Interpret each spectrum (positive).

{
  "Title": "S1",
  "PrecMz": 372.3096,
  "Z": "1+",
  "peak_list": {"55.054": 20, "67.054": 69, "69.069": 31, "73.046": 28, "81.069": [100, "C6H9+"], "83.085": [35, "C6H11+"], "89.059": 18, "91.056": 26, "93.069": [23, "C7H9+"], "95.085": [89, "C7H11+"], "97.100": [19, "C7H13+"], "107.085": [18, "C8H11+"], "109.100": [54, "C8H13+"], "121.100": [28, "C9H13+"], "123.116": [30, "C9H15+"], "133.100": [23, "C10H13+"], "135.116": [18, "C10H15+"], "161.131": [24, "C12H17+"], "245.225": [46, "C18H29+"], "263.236": [53, "C18H31O+"], "337.272": [19, "C21H37O3+ (loss of H2O + NH3)"], "359.027": 22}
}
C21H38O4, [M+NH4]+: MG 18:2 or an isomer (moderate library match). Compound class: monoacylglycerol. Observed at 805 s.

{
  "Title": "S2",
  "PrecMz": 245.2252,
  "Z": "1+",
  "peak_list": {"55.054": [20, "C4H7+"], "67.054": [53, "C5H7+"], "69.070": [29, "C5H9+"], "79.054": [45, "C6H7+"], "81.069": [63, "C6H9+"], "91.054": [53, "C7H7+"], "93.069": [62, "C7H9+"], "95.085": [67, "C7H11+"], "105.069": [36, "C8H9+"], "107.085": [39, "C8H11+"], "109.101": [22, "C8H13+"], "119.085": [48, "C9H11+"], "121.101": [53, "C9H13+"], "133.101": [67, "C10H13+"], "135.116": [21, "C10H15+"], "147.116": [46, "C11H15+ (loss of C7H14)"], "149.132": [20, "C11H17+ (loss of C7H12)"], "161.132": [58, "C12H17+ (loss of C6H12)"], "163.147": [28, "C12H19+ (loss of C6H10)"], "175.147": [36, "C13H19+ (loss of C5H10)"], "189.163": [14, "C14H21+ (loss of C4H8)"], "245.225": [100, "C18H29+ (precursor)"]}
}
Ion formula C18H29+; adduct and structure open. Observed at 805 s.

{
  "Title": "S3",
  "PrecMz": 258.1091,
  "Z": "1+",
  "peak_list": {"60.080": [8, "C3H10N+"], "86.096": [18, "C5H12N+"], "104.106": [100, "C5H14NO+"], "124.999": [26, "C2H6O4P+"], "184.073": [14, "C5H15NO4P+ (loss of C3H6O2)"], "258.109": [5, "C8H21NO6P+ (precursor)"]}
}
Level 2: Glycero-3-phosphocholine | C8H20NO6P | [M+H]+ | O=P([O-])(OCC[N+](C)(C)C)OCC(O)CO. Class: Lipids and lipid-like molecules / Glycerophospholipids. Observed at 806 s.

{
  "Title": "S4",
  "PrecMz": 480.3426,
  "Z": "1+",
  "peak_list": {"60.080": [12, "C3H10N+"], "86.096": [59, "C5H12N+"], "87.099": 21, "104.106": [100, "C5H14NO+"], "105.110": 36, "106.111": 7, "124.999": [33, "C2H6O4P+"], "126.003": 5, "127.003": 8, "181.025": [20, "C5H10O5P+"], "182.029": 9, "183.030": 9, "184.073": [41, "C5H15NO4P+"], "185.076": 17, "186.077": 14, "240.099": [11, "C8H19NO5P+"], "241.102": 10, "242.103": 9}
}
Ion formula C24H51NO6P+; adduct and structure open. Class: Glycerophospholipids. Observed at 803 s.

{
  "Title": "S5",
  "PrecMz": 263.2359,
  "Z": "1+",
  "peak_list": {"55.054": [21, "C4H7+"], "57.069": [17, "C4H9+"], "67.054": [91, "C5H7+"], "68.057": 36, "69.069": [20, "C5H9+"], "79.054": [19, "C6H7+"], "81.069": [100, "C6H9+"], "82.073": 48, "83.085": [12, "C6H11+"], "91.053": [12, "C7H7+"], "93.069": [20, "C7H9+"], "94.072": 15, "95.085": [87, "C7H11+"], "96.088": 51, "107.085": [13, "C8H11+"], "109.100": [43, "C8H13+"], "110.104": 27, "121.100": [12, "C9H13+"], "122.104": 12, "123.116": [16, "C9H15+"], "124.119": 14, "246.228": 22}
}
Ion formula C18H31O+; adduct and structure open. Possibly an in-source product of S1. Observed at 805 s.

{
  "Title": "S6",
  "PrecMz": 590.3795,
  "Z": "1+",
  "peak_list": {"60.080": [5, "C3H10N+"], "86.096": [16, "C5H12N+"], "104.106": [73, "C5H14NO+"], "124.999": [6, "C2H6O4P+"], "184.072": [100, "C5H15NO4P+"], "590.383": [7, "C30H57NO8P+ (precursor)"]}
}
Ion formula C30H57NO8P+; adduct and structure open. Class: Glycerophospholipids. Observed at 807 s.

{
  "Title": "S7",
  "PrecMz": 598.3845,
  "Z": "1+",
  "peak_list": {"60.080": [6, "C3H10N+"], "86.096": [18, "C5H12N+"], "104.106": [68, "C5H14NO+"], "124.999": [7, "C2H6O4P+"], "184.072": [100, "C5H15NO4P+"], "255.231": [7, "C16H31O2+"], "598.385": [5, "C32H57NO7P+ (precursor)"]}
}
Lipid: LPC 24:5 (C32H56NO7P, [M+H]+). The chain is known only by its carbons and double bonds. Observed at 807 s.

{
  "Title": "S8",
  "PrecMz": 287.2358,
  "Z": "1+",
  "peak_list": {"55.054": [15, "C4H7+"], "57.069": [25, "C4H9+"], "67.054": [26, "C5H7+"], "81.069": [20, "C6H9+"], "91.053": [31, "C7H7+"], "93.069": [21, "C7H9+"], "95.085": [19, "C7H11+"], "105.069": [43, "C8H9+"], "117.069": [20, "C9H9+"], "119.085": [35, "C9H11+"], "121.100": [15, "C9H13+"], "129.069": [16, "C10H9+"], "131.084": [31, "C10H11+"], "133.100": [35, "C10H13+"], "143.084": [19, "C11H11+"], "145.100": [23, "C11H13+"], "157.100": [24, "C12H13+"], "171.116": [29, "C13H15+"], "185.131": [23, "C14H17+"], "203.178": [21, "C15H23+ (loss of C5H8O)"], "269.225": [45, "C20H29+ (loss of H2O)"], "287.235": [100, "C20H31O+ (precursor)"]}
}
Ion formula C20H31O+; adduct and structure open. Observed at 803 s.

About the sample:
Sample origin: Homo sapiens
MS platform: Orbitrap Fusion Lumos
Extract: cold ethanol protein precipitation
Group: suite 1 material B
Method: C18 HSS T3, positive mode
Material: plasma (NIST RM 8231 suite)
Data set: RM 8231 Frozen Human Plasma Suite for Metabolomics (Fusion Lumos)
